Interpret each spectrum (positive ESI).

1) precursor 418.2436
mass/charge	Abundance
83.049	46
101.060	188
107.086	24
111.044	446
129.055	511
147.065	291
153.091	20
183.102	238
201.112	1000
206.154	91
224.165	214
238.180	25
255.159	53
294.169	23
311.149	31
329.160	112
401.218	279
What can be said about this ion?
The ion is C20H36NO8+. Retention time: 482 s.
Annotated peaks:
- 83.049: C5H7O+
- 101.060: C5H9O2+
- 111.044: C6H7O2+
- 129.055: C6H9O3+
- 147.065: C6H11O4+
- 183.102: C10H15O3+
- 201.112: C10H17O4+
- 206.154: C13H20NO+
- 224.165: C13H22NO2+
- 255.159: C14H23O4+
- 329.160: C16H25O7+ loss of C4H11NO
- 401.218: C20H33O8+ loss of NH3

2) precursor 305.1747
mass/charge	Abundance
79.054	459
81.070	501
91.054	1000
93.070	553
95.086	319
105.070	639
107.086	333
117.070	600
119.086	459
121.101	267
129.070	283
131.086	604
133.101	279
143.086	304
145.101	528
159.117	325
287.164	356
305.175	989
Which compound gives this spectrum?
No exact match. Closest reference: 12,15-dihydroxy-7-methyl-8-oxabicyclo[11.3.0]hexadeca-2,10-dien-9-one, CC1CCCC=CC2CC(O)CC2C(O)C=CC(=O)O1 ([M+H-H2O]+ 263.1642), shifted by +42.0106 (+C2H2O). Ion formula C18H25O4+. Most simply an acetyl group added, position undetermined. The formula is firmer than the structure. Retention time: 483 s.
Annotated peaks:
- 79.054: C6H7+
- 81.070: C6H9+
- 91.054: C7H7+
- 93.070: C7H9+
- 95.086: C7H11+
- 105.070: C8H9+
- 107.086: C8H11+
- 117.070: C9H9+
- 119.086: C9H11+
- 121.101: C9H13+
- 129.070: C10H9+
- 131.086: C10H11+
- 133.101: C10H13+
- 143.086: C11H11+
- 145.101: C11H13+
- 159.117: C12H15+
- 287.164: C18H23O3+ loss of H2O
- 305.175: precursor

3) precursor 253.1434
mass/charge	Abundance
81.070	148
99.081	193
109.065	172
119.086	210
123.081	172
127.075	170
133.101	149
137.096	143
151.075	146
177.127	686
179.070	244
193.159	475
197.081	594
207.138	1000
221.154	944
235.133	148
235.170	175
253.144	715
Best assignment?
Likely formula C14H20O4 ([M+H]+, ion C14H21O4+). Retention time: 483 s.
Annotated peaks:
- 81.070: C6H9+
- 99.081: C6H11O+
- 109.065: C7H9O+
- 119.086: C9H11+
- 123.081: C8H11O+
- 127.075: C7H11O2+
- 133.101: C10H13+
- 137.096: C9H13O+
- 151.075: C9H11O2+
- 177.127: C12H17O+ loss of C2H4O3
- 179.070: C10H11O3+ loss of C4H10O
- 197.081: C10H13O4+ loss of C4H8
- 207.138: C13H19O2+ loss of CH2O2
- 235.133: C14H19O3+ loss of H2O
- 253.144: precursor

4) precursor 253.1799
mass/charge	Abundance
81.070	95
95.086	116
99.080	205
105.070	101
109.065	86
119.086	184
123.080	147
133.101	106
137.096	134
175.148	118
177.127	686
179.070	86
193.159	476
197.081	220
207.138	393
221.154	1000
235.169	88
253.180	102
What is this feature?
The ion is C15H25O3+. Retention time: 484 s.
Annotated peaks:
- 81.070: C6H9+
- 95.086: C7H11+
- 99.080: C6H11O+
- 105.070: C8H9+
- 109.065: C7H9O+
- 119.086: C9H11+
- 123.080: C8H11O+
- 133.101: C10H13+
- 137.096: C9H13O+
- 175.148: C13H19+ loss of C2H6O3
- 177.127: C12H17O+ loss of C3H8O2
- 193.159: C13H21O+ loss of C2H4O2
- 207.138: C13H19O2+ loss of C2H6O
- 221.154: C14H21O2+ loss of CH4O
- 235.169: C15H23O2+ loss of H2O
- 253.180: precursor

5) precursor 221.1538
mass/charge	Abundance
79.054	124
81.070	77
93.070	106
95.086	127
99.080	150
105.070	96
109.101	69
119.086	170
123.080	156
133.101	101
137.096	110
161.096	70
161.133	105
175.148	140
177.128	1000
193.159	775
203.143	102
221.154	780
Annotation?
The ion is C14H21O2+. Retention time: 485 s.
Annotated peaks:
- 79.054: C6H7+
- 81.070: C6H9+
- 93.070: C7H9+
- 95.086: C7H11+
- 99.080: C6H11O+
- 105.070: C8H9+
- 109.101: C8H13+
- 119.086: C9H11+
- 123.080: C8H11O+ loss of C6H10O
- 133.101: C10H13+ loss of C4H8O2
- 137.096: C9H13O+ loss of C5H8O
- 161.096: C11H13O+ loss of C3H8O
- 161.133: C12H17+ loss of C2H4O2
- 175.148: C13H19+ loss of CH2O2
- 177.128: C12H17O+ loss of C2H4O
- 193.159: C13H21O+ loss of CO
- 203.143: C14H19O+ loss of H2O
- 221.154: precursor

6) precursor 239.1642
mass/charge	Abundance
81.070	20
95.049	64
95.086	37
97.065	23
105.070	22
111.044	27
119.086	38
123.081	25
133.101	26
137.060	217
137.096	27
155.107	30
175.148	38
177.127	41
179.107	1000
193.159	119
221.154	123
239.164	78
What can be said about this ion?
The ion is C14H23O3+. Retention time: 485 s.
Annotated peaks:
- 95.049: C6H7O+
- 137.060: C8H9O2+
- 177.127: C12H17O+ loss of C2H6O2
- 179.107: C11H15O2+ loss of C3H8O
- 193.159: C13H21O+ loss of CH2O2
- 221.154: C14H21O2+ loss of H2O
- 239.164: precursor

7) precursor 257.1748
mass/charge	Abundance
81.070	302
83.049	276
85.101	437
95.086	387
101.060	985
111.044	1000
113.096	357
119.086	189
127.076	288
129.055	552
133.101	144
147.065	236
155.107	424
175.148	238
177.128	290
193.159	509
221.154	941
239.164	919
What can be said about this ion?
The ion is C14H25O4+. Retention time: 485 s.
Annotated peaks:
- 81.070: C6H9+
- 83.049: C5H7O+
- 85.101: C6H13+
- 95.086: C7H11+
- 101.060: C5H9O2+
- 111.044: C6H7O2+
- 113.096: C7H13O+
- 119.086: C9H11+
- 127.076: C7H11O2+
- 129.055: C6H9O3+
- 133.101: C10H13+
- 147.065: C6H11O4+
- 155.107: C9H15O2+
- 175.148: C13H19+ loss of CH6O4
- 177.128: C12H17O+ loss of C2H8O3
- 193.159: C13H21O+ loss of CH2O2 + H2O
- 221.154: C14H21O2+ loss of 2 H2O
- 239.164: C14H23O3+ loss of H2O

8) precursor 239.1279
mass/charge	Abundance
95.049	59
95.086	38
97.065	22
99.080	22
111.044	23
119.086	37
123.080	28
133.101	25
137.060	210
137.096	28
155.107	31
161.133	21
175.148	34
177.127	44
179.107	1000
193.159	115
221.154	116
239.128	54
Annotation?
Likely formula C13H18O4 ([M+H]+, ion C13H19O4+). Retention time: 485 s.
Annotated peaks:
- 95.049: C6H7O+
- 137.060: C8H9O2+
- 177.127: C12H17O+ loss of CH2O3
- 179.107: C11H15O2+ loss of C2H4O2
- 239.128: precursor

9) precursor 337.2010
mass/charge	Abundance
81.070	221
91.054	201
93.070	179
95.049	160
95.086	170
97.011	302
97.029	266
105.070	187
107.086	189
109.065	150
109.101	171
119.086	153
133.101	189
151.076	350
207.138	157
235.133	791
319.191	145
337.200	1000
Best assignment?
The ion is C19H29O5+. Retention time: 486 s.
Annotated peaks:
- 81.070: C6H9+
- 91.054: C7H7+
- 93.070: C7H9+
- 95.049: C6H7O+
- 95.086: C7H11+
- 97.029: C5H5O2+
- 105.070: C8H9+
- 107.086: C8H11+
- 109.065: C7H9O+
- 109.101: C8H13+
- 119.086: C9H11+
- 133.101: C10H13+
- 151.076: C9H11O2+
- 207.138: C13H19O2+
- 235.133: C14H19O3+
- 319.191: C19H27O4+ loss of H2O
- 337.200: precursor

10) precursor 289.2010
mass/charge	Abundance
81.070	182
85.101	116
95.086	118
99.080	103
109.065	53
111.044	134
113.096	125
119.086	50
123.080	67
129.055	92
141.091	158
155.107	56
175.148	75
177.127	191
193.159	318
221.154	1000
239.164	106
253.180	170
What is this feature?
Likely formula C15H28O5 ([M+H]+, ion C15H29O5+). Retention time: 487 s.
Annotated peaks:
- 81.070: C6H9+
- 85.101: C6H13+
- 95.086: C7H11+
- 99.080: C6H11O+
- 109.065: C7H9O+
- 111.044: C6H7O2+
- 113.096: C7H13O+
- 119.086: C9H11+
- 123.080: C8H11O+
- 129.055: C6H9O3+
- 141.091: C8H13O2+
- 155.107: C9H15O2+
- 175.148: C13H19+
- 177.127: C12H17O+
- 193.159: C13H21O+ loss of C2H8O4
- 221.154: C14H21O2+ loss of CH8O3
- 239.164: C14H23O3+ loss of CH6O2
- 253.180: C15H25O3+ loss of 2 H2O

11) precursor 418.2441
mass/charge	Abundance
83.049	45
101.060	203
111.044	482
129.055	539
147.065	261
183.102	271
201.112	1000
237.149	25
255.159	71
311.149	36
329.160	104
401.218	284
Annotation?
The ion is C20H36NO8+. Retention time: 488 s.
Annotated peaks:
- 83.049: C5H7O+
- 101.060: C5H9O2+
- 111.044: C6H7O2+
- 129.055: C6H9O3+
- 147.065: C6H11O4+
- 183.102: C10H15O3+
- 201.112: C10H17O4+
- 255.159: C14H23O4+
- 329.160: C16H25O7+ loss of C4H11NO
- 401.218: C20H33O8+ loss of NH3

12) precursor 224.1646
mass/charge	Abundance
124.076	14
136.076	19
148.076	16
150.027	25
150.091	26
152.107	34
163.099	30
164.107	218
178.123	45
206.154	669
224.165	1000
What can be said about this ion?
The ion is C13H22NO2+. Retention time: 490 s.
Annotated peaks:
- 152.107: C9H14NO+ loss of C4H8O
- 164.107: C10H14NO+ loss of C3H8O
- 178.123: C11H16NO+ loss of C2H6O
- 206.154: C13H20NO+ loss of H2O
- 224.165: precursor

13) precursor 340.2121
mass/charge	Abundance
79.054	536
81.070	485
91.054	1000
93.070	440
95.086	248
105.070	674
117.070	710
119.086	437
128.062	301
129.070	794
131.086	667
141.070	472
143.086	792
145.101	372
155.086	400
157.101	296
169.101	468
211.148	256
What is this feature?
Likely formula C18H26O5 ([M+NH4]+, ion C18H30NO5+). Retention time: 491 s.
Annotated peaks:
- 79.054: C6H7+
- 81.070: C6H9+
- 91.054: C7H7+
- 93.070: C7H9+
- 95.086: C7H11+
- 105.070: C8H9+
- 117.070: C9H9+
- 119.086: C9H11+
- 128.062: C10H8+•
- 129.070: C10H9+
- 131.086: C10H11+
- 141.070: C11H9+
- 143.086: C11H11+
- 145.101: C11H13+
- 155.086: C12H11+
- 157.101: C12H13+
- 169.101: C13H13+
- 211.148: C16H19+

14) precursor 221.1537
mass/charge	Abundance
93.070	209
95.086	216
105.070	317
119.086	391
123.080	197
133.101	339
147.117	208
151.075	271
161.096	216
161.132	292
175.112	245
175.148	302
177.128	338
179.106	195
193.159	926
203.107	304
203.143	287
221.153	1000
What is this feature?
The ion is C14H21O2+. Retention time: 491 s.
Annotated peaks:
- 93.070: C7H9+
- 95.086: C7H11+
- 105.070: C8H9+
- 119.086: C9H11+
- 123.080: C8H11O+ loss of C6H10O
- 133.101: C10H13+ loss of C4H8O2
- 147.117: C11H15+ loss of C3H6O2
- 151.075: C9H11O2+ loss of C5H10
- 161.096: C11H13O+ loss of C3H8O
- 161.132: C12H17+ loss of C2H4O2
- 175.112: C12H15O+ loss of C2H6O
- 175.148: C13H19+ loss of CH2O2
- 177.128: C12H17O+ loss of C2H4O
- 179.106: C11H15O2+ loss of C3H6
- 193.159: C13H21O+ loss of CO
- 203.143: C14H19O+ loss of H2O
- 221.153: precursor

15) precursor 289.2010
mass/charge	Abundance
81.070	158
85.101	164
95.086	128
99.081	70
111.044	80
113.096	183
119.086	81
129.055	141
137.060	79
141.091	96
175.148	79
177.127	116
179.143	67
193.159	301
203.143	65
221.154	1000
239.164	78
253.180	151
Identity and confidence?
Likely formula C15H28O5 ([M+H]+, ion C15H29O5+). Retention time: 493 s.
Annotated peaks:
- 81.070: C6H9+
- 85.101: C6H13+
- 95.086: C7H11+
- 99.081: C6H11O+
- 111.044: C6H7O2+
- 113.096: C7H13O+
- 119.086: C9H11+
- 129.055: C6H9O3+
- 137.060: C8H9O2+
- 141.091: C8H13O2+
- 175.148: C13H19+
- 177.127: C12H17O+
- 179.143: C12H19O+
- 193.159: C13H21O+ loss of C2H8O4
- 203.143: C14H19O+ loss of CH10O4
- 221.154: C14H21O2+ loss of CH8O3
- 239.164: C14H23O3+ loss of CH6O2
- 253.180: C15H25O3+ loss of 2 H2O

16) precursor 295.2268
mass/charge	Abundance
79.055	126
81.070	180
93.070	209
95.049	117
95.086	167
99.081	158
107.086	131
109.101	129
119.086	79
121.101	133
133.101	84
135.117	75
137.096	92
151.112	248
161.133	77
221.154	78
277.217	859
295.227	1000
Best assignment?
The ion is C18H31O3+. Retention time: 494 s.
Annotated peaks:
- 79.055: C6H7+
- 81.070: C6H9+
- 93.070: C7H9+
- 95.049: C6H7O+
- 95.086: C7H11+
- 99.081: C6H11O+
- 107.086: C8H11+
- 109.101: C8H13+
- 119.086: C9H11+
- 121.101: C9H13+
- 133.101: C10H13+
- 135.117: C10H15+
- 137.096: C9H13O+
- 151.112: C10H15O+
- 161.133: C12H17+
- 221.154: C14H21O2+ loss of C4H10O
- 277.217: C18H29O2+ loss of H2O
- 295.227: precursor

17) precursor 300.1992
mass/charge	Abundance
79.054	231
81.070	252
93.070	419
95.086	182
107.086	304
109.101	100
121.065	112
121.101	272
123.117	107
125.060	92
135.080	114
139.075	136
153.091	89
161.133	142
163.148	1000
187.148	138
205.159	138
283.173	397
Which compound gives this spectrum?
The ion is C16H30NO2S+. Retention time: 495 s.
Annotated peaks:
- 79.054: C6H7+
- 81.070: C6H9+
- 93.070: C7H9+
- 95.086: C7H11+
- 107.086: C8H11+
- 109.101: C8H13+
- 121.065: C8H9O+
- 121.101: C9H13+
- 123.117: C9H15+
- 125.060: C7H9O2+
- 135.080: C9H11O+
- 139.075: C8H11O2+
- 153.091: C9H13O2+
- 161.133: C12H17+
- 163.148: C12H19+
- 187.148: C14H19+
- 205.159: C14H21O+ loss of C2H9NOS
- 283.173: C16H27O2S+ loss of NH3

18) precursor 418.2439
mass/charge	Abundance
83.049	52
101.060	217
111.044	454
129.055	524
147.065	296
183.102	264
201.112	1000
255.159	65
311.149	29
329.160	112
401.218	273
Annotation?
The ion is C20H36NO8+. Retention time: 496 s.
Annotated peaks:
- 83.049: C5H7O+
- 101.060: C5H9O2+
- 111.044: C6H7O2+
- 129.055: C6H9O3+
- 147.065: C6H11O4+
- 183.102: C10H15O3+
- 201.112: C10H17O4+
- 255.159: C14H23O4+
- 329.160: C16H25O7+ loss of C4H11NO
- 401.218: C20H33O8+ loss of NH3

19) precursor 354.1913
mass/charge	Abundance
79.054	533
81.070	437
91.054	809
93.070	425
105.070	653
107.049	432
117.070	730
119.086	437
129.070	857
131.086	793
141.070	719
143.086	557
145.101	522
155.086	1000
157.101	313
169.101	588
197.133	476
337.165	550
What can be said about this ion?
Likely formula C18H24O6 ([M+NH4]+, ion C18H28NO6+). Retention time: 497 s.
Annotated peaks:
- 79.054: C6H7+
- 81.070: C6H9+
- 91.054: C7H7+
- 93.070: C7H9+
- 105.070: C8H9+
- 107.049: C7H7O+
- 117.070: C9H9+
- 119.086: C9H11+
- 129.070: C10H9+
- 131.086: C10H11+
- 141.070: C11H9+
- 143.086: C11H11+
- 145.101: C11H13+
- 155.086: C12H11+
- 157.101: C12H13+
- 169.101: C13H13+
- 197.133: C15H17+
- 337.165: C18H25O6+ loss of NH3

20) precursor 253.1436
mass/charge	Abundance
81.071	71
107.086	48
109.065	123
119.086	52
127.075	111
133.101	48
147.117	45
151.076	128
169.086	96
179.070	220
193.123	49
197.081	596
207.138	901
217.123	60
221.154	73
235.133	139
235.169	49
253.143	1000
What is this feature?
Likely formula C14H20O4 ([M+H]+, ion C14H21O4+). Retention time: 498 s.
Annotated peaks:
- 107.086: C8H11+
- 109.065: C7H9O+
- 119.086: C9H11+
- 127.075: C7H11O2+
- 133.101: C10H13+
- 147.117: C11H15+
- 151.076: C9H11O2+
- 169.086: C9H13O3+ loss of C5H8O
- 179.070: C10H11O3+ loss of C4H10O
- 193.123: C12H17O2+ loss of C2H4O2
- 197.081: C10H13O4+ loss of C4H8
- 207.138: C13H19O2+ loss of CH2O2
- 217.123: C14H17O2+ loss of 2 H2O
- 235.133: C14H19O3+ loss of H2O
- 253.143: precursor

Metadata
Source given for the study: environmental samples
Instrument: Q Exactive
Study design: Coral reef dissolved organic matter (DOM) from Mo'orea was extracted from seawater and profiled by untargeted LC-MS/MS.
Material: seawater DOM (PPL extract)
Setting: coral reef, Mo'orea
Method: Q Exactive LC-MS/MS, PPL extract
Dataset: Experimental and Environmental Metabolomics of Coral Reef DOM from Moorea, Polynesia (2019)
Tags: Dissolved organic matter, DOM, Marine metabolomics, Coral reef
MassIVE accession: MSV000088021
